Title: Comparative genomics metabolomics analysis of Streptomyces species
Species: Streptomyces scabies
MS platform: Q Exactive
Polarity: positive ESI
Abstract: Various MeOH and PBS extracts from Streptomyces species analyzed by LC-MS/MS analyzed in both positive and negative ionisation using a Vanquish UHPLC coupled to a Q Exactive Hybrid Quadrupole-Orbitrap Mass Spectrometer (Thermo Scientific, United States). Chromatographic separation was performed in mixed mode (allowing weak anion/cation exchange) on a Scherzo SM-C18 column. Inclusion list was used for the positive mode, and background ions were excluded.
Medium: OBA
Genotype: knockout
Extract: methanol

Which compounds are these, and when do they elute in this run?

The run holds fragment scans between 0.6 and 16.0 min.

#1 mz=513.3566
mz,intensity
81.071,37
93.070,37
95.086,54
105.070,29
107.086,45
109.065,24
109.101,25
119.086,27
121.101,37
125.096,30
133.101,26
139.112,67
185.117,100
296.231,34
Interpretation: Level 3: related to the [M+H]+ ion of Enoxolone, CC1(C(=O)O)CCC2(C)CCC3(C)C(=C2C1)CC(=O)C1C2(C)CCC(O)C(C)(C)C2CCC13C, with +C2H2O (+42.0106 Da). Formula C32H48O5, [M+H]+. Treat the relationship as a lead only. Eluted at 12.2 min.
Peak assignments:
133.101 C10H13+
125.096 C8H13O+
121.101 C9H13+
119.086 C9H11+
109.101 C8H13+
109.065 C7H9O+
107.086 C8H11+
105.070 C8H9+
95.086 C7H11+
93.070 C7H9+
81.071 C6H9+

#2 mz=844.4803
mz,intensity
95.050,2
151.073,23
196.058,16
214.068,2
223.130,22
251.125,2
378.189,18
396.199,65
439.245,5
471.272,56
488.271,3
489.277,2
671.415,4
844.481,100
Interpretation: Likely formula C44H71NO13 ([M+Na]+, ion C44H71NNaO13+). Likely class: Macrolides and analogues. Eluted at 12.1 min.
Peak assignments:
844.481 C44H71NNaO13+ precursor
488.271 C20H42NO12+
471.272 C26H40NaO6+
439.245 C25H36NaO5+
396.199 C18H31NNaO7+
378.189 C18H29NNaO6+
223.130 C11H20NaO3+
196.058 C7H11NNaO4+
151.073 C7H12NaO2+

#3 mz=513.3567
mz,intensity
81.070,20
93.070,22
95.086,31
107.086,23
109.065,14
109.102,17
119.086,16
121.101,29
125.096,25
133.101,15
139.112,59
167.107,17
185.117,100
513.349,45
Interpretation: The ion is C32H49O5+. Likely class: Prenol lipids. Eluted at 12.6 min.
Peak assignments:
185.117 C10H17O3+
167.107 C10H15O2+
139.112 C9H15O+
133.101 C10H13+
125.096 C8H13O+
121.101 C9H13+
119.086 C9H11+
109.102 C8H13+
109.065 C7H9O+
107.086 C8H11+
95.086 C7H11+
93.070 C7H9+
81.070 C6H9+

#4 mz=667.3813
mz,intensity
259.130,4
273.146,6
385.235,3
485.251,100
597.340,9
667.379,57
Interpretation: Likely formula C37H56O9 ([M+Na]+, ion C37H56NaO9+). Eluted at 12.2 min.
Peak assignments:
667.379 C37H56NaO9+ precursor
597.340 C33H50NaO8+ loss of C4H6O
485.251 C26H38NaO7+ loss of C11H18O2
273.146 C15H22NaO3+
259.130 C14H20NaO3+

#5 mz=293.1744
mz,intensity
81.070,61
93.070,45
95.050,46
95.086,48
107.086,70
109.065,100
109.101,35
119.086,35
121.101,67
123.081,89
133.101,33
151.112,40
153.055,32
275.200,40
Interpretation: The ion is C17H25O4+. Eluted at 12.2 min.
Peak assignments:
153.055 C8H9O3+ loss of C9H16O
151.112 C10H15O+ loss of C7H10O3
133.101 C10H13+ loss of C7H12O4
123.081 C8H11O+ loss of C9H14O3
121.101 C9H13+ loss of C8H12O4
119.086 C9H11+ loss of C8H14O4
109.101 C8H13+ loss of C9H12O4
109.065 C7H9O+ loss of C10H16O3
107.086 C8H11+ loss of C9H14O4
95.086 C7H11+ loss of C10H14O4
95.050 C6H7O+ loss of C11H18O3
93.070 C7H9+
81.070 C6H9+

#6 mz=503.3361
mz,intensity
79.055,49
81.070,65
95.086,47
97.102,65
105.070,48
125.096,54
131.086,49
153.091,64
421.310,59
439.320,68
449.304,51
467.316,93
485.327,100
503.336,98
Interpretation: The ion is C30H47O6+. Eluted at 12.4 min.
Peak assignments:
503.336 C30H47O6+ precursor
485.327 C30H45O5+ loss of H2O
467.316 C30H43O4+ loss of 2 H2O
439.320 C29H43O3+ loss of CH2O2 + H2O
421.310 C29H41O2+ loss of CH6O4
153.091 C9H13O2+
131.086 C10H11+
125.096 C8H13O+
105.070 C8H9+
97.102 C7H13+
95.086 C7H11+
81.070 C6H9+
79.055 C6H7+

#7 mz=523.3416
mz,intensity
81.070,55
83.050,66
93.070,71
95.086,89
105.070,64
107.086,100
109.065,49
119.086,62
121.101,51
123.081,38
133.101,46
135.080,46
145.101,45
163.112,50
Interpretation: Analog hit: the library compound | C#CCOC(=O)C1(C)CCC2(C)CCC3(C)C(=C2C1)CC(=O)C1C2(C)CCC(OC(C)=O)C(C)(C)C2CCC13C | [M+H]+ | delta -28.0313 | -C2H4. Ion C33H47O5+, neutral C33H46O5. The scaffold is a hypothesis. Eluted at 12.5 min.
Peak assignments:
145.101 C11H13+
135.080 C9H11O+
133.101 C10H13+
123.081 C8H11O+
121.101 C9H13+
119.086 C9H11+
109.065 C7H9O+
107.086 C8H11+
105.070 C8H9+
95.086 C7H11+
93.070 C7H9+
83.050 C5H7O+
81.070 C6H9+

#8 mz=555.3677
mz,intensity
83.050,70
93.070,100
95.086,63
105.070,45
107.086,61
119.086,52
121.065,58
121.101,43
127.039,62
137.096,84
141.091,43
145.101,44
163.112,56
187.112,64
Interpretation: The ion is C34H51O6+. Eluted at 12.5 min.
Peak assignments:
187.112 C13H15O+
163.112 C11H15O+
145.101 C11H13+
141.091 C8H13O2+
137.096 C9H13O+
127.039 C6H7O3+
121.101 C9H13+
121.065 C8H9O+
119.086 C9H11+
107.086 C8H11+
105.070 C8H9+
95.086 C7H11+
93.070 C7H9+
83.050 C5H7O+

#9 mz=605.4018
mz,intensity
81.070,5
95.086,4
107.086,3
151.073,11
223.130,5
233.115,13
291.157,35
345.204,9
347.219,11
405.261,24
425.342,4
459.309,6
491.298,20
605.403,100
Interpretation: Likely formula C33H58O8 ([M+Na]+, ion C33H58NaO8+). Eluted at 12.0 min.
Peak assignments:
605.403 C33H58NaO8+ precursor
491.298 C26H44NaO7+ loss of C7H14O
459.309 C26H44NaO5+ loss of C7H14O3
405.261 C22H38NaO5+
347.219 C19H32NaO4+
345.204 C19H30NaO4+
291.157 C15H24NaO4+
233.115 C12H18NaO3+
223.130 C11H20NaO3+
151.073 C7H12NaO2+
107.086 C8H11+
95.086 C7H11+
81.070 C6H9+

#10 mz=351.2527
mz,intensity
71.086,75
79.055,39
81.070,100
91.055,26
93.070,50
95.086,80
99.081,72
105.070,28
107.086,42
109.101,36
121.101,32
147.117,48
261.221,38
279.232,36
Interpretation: The ion is C21H35O4+. Eluted at 12.1 min.
Peak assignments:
279.232 C18H31O2+ loss of C3H4O2
261.221 C18H29O+ loss of C3H6O3
147.117 C11H15+
121.101 C9H13+
109.101 C8H13+
107.086 C8H11+
105.070 C8H9+
99.081 C6H11O+
95.086 C7H11+
93.070 C7H9+
91.055 C7H7+
81.070 C6H9+
79.055 C6H7+
71.086 C5H11+

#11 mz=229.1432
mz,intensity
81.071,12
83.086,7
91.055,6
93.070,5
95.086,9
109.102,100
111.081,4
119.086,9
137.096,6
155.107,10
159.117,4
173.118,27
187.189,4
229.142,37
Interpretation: Likely formula C12H20O4 ([M+H]+, ion C12H21O4+). Eluted at 12.8 min.
Peak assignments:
229.142 C12H21O4+ precursor
173.118 C9H17O3+ loss of C3H4O
155.107 C9H15O2+ loss of C3H6O2
137.096 C9H13O+ loss of C3H8O3
119.086 C9H11+ loss of C3H10O4
111.081 C7H11O+ loss of C5H10O3
109.102 C8H13+ loss of C4H8O4
95.086 C7H11+ loss of C5H10O4
93.070 C7H9+ loss of C5H12O4
91.055 C7H7+ loss of C5H14O4
83.086 C6H11+ loss of C6H10O4
81.071 C6H9+ loss of C6H12O4

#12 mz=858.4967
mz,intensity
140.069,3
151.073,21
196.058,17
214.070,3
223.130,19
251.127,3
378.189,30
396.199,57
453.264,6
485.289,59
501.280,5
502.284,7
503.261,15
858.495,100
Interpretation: Likely formula C45H73NO13 ([M+Na]+, ion C45H73NNaO13+). Likely class: Macrolides and analogues. Eluted at 12.4 min.
Ranked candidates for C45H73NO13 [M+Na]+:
CC=CC1OC(O)(C(C)C(O)C(C)C2OC(=O)C(OC)=CC(C)=CC(C)C(O)C(CC)CC(C)CC(C)=CC=CC2O)CC(OC2CC(O)C(OC(N)=O)C(C)O2)C1C (in silico) (0.15)
CC=CC1OC(C(C)C(O)C(C)C2OC(=O)C(OC)=CC(C)=CC(C)C(O)C(C)C(O)C(C)CC(C)=CC=CC2OC)CC(OC2CC(O)C(OC(N)=O)C(C)O2)C1C (0.07)
other (0.78)
Peak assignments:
858.495 C45H73NNaO13+ precursor
485.289 C27H42NaO6+
453.264 C28H37O5+
396.199 C18H31NNaO7+
378.189 C18H29NNaO6+
223.130 C11H20NaO3+
214.070 C7H13NNaO5+
196.058 C7H11NNaO4+
151.073 C7H12NaO2+
140.069 C5H11NNaO2+

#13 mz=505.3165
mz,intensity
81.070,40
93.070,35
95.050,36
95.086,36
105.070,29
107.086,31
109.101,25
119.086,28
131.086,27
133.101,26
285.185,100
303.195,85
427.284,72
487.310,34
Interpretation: Best ion formula, uncertain: C29H45O7+. Eluted at 12.2 min.
Peak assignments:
427.284 C27H39O4+ loss of C2H6O3
303.195 C19H27O3+
285.185 C19H25O2+
133.101 C10H13+
131.086 C10H11+
119.086 C9H11+
109.101 C8H13+
107.086 C8H11+
105.070 C8H9+
95.086 C7H11+
95.050 C6H7O+
93.070 C7H9+
81.070 C6H9+

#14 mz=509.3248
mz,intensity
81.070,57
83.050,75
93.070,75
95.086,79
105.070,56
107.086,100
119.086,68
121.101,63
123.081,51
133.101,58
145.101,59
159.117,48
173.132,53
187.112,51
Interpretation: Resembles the [M+H-H2O]+ spectrum of Alisol F 24-acetate (CC(=O)OC(C1CC(C)C2=C3CC(O)C4C5(C)CCC(=O)C(C)(C)C5CCC4(C)C3(C)CC2O1)C(C)(C)O, m/z 513.3575); the precursor differs by -H4. Ion formula C32H45O5+. The formula is firmer than the structure. Eluted at 12.4 min.
Peak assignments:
173.132 C13H17+
159.117 C12H15+
145.101 C11H13+
133.101 C10H13+
123.081 C8H11O+
121.101 C9H13+
119.086 C9H11+
107.086 C8H11+
105.070 C8H9+
95.086 C7H11+
93.070 C7H9+
83.050 C5H7O+
81.070 C6H9+

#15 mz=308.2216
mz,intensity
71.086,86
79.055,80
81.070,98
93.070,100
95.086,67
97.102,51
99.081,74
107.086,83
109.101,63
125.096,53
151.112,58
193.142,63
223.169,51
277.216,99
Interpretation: Best ion formula, uncertain: C18H30NO3+. Eluted at 12.0 min.
Peak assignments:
223.169 C14H23O2+ loss of C4H7NO
151.112 C10H15O+ loss of C8H15NO2
125.096 C8H13O+ loss of C10H17NO2
109.101 C8H13+ loss of C10H17NO3
107.086 C8H11+
99.081 C6H11O+
97.102 C7H13+
95.086 C7H11+
93.070 C7H9+
81.070 C6H9+
79.055 C6H7+
71.086 C5H11+

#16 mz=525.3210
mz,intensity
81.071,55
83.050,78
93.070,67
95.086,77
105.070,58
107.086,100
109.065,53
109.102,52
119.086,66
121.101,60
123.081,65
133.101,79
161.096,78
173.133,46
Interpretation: Best ion formula, uncertain: C32H45O6+. Eluted at 12.4 min.
Peak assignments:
173.133 C13H17+
161.096 C11H13O+
133.101 C10H13+
123.081 C8H11O+
121.101 C9H13+
119.086 C9H11+
109.102 C8H13+
109.065 C7H9O+
107.086 C8H11+
105.070 C8H9+
95.086 C7H11+
93.070 C7H9+
83.050 C5H7O+
81.071 C6H9+

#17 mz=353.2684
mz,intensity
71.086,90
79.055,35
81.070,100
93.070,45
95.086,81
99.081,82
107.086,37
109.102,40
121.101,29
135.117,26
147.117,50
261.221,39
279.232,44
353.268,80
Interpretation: The ion is C21H37O4+. Eluted at 12.1 min.
Peak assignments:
353.268 C21H37O4+ precursor
279.232 C18H31O2+ loss of C3H6O2
261.221 C18H29O+ loss of C3H8O3
147.117 C11H15+
135.117 C10H15+
121.101 C9H13+
109.102 C8H13+
107.086 C8H11+
99.081 C6H11O+
95.086 C7H11+
93.070 C7H9+
81.070 C6H9+
79.055 C6H7+
71.086 C5H11+

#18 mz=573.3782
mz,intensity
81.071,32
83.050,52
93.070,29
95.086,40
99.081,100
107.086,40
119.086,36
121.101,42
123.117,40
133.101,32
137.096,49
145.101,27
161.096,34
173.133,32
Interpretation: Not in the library, but it fragments like carbenoxolone (CC1(C(=O)O)CCC2(C)CCC3(C)C(=CC(=O)C4C5(C)CCC(OC(=O)CCC(=O)O)C(C)(C)C5CCC43C)C2C1) offset by +2.0157 = +H2. Likely C34H52O7, observed as [M+H]+. The formula is firmer than the structure. Eluted at 12.5 min.
Peak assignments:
173.133 C13H17+
161.096 C11H13O+
145.101 C11H13+
137.096 C9H13O+
133.101 C10H13+
123.117 C9H15+
121.101 C9H13+
119.086 C9H11+
107.086 C8H11+
95.086 C7H11+
93.070 C7H9+
83.050 C5H7O+
81.071 C6H9+

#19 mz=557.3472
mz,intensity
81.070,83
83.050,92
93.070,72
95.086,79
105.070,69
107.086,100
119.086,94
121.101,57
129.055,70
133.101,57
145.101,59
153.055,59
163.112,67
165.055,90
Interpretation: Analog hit: Enoxolone | CC1(C(=O)O)CCC2(C)CCC3(C)C(=C2C1)CC(=O)C1C2(C)CCC(O)C(C)(C)C2CCC13C | [M+H]+ | delta +86.0004 | +C3H2O3. Likely C33H48O7, observed as [M+H]+. The formula is firmer than the structure. Eluted at 12.4 min.
Peak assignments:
165.055 C9H9O3+
153.055 C8H9O3+
145.101 C11H13+
133.101 C10H13+
121.101 C9H13+
119.086 C9H11+
107.086 C8H11+
105.070 C8H9+
95.086 C7H11+
93.070 C7H9+
83.050 C5H7O+
81.070 C6H9+
